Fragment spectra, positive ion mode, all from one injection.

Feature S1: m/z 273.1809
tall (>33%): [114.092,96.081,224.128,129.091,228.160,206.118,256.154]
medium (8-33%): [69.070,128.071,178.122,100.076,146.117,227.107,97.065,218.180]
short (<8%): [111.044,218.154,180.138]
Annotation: Assigned ions: 114.092 C6H12NO+, 96.081 C6H10N+. Ion C13H25N2O4+, likely [M+H]+ of C13H24N2O4; structure open. Class: Fatty Acyls. (p = 0.95). tR 207 s.
Ranked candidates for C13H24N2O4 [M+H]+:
  COC(=O)CCCCCNC(=O)CCCCC(N)=O (in silico), p=19%
  other, p=81%

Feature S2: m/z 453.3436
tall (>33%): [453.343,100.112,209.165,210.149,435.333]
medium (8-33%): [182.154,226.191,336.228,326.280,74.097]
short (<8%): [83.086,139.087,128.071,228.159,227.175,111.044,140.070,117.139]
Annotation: Ion formula C24H45N4O4+; adduct and structure open. Class: Lactams. (p = 1.00). tR 245 s.

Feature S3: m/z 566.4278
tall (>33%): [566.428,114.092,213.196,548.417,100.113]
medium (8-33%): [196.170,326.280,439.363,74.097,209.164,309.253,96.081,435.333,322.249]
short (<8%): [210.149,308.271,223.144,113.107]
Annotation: Main product ions: 548.417 C30H54N5O4+, 213.196 C12H25N2O+, 114.092 C6H12NO+, 100.113 C6H14N+. Ion C30H56N5O5+, likely [M+H]+ of C30H55N5O5; structure open. Class: Lactams. (p = 0.94). tR 267 s.

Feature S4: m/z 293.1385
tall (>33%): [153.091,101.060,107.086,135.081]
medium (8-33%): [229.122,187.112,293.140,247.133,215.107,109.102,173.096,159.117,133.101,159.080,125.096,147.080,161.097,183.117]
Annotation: Fragments: 229.122 C15H17O2+, 187.112 C13H15O+, 153.091 C9H13O2+, 135.081 C9H11O+, 107.086 C8H11+, 101.060 C5H9O2+. Ion formula C16H21O5+; adduct and structure open. (p = 1.00). tR 323 s.

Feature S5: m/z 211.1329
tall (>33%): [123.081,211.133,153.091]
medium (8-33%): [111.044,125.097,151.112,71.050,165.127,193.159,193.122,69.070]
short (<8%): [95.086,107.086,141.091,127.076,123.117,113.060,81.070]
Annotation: Main product ions: 153.091 C9H13O2+, 123.081 C8H11O+, 111.044 C6H7O2+. Ion formula C12H19O3+; adduct and structure open. (p = 1.00). tR 351 s.

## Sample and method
Source given for the study: environmental samples
Mass spectrometer: Q Exactive HF
Preparation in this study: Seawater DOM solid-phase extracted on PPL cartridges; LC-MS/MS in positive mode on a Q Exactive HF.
Extract: PPL solid-phase extraction
Method: LC-MS/MS positive mode, Q Exactive HF
Setting: incubation experiment E1
Material: seawater dissolved organic matter
Project: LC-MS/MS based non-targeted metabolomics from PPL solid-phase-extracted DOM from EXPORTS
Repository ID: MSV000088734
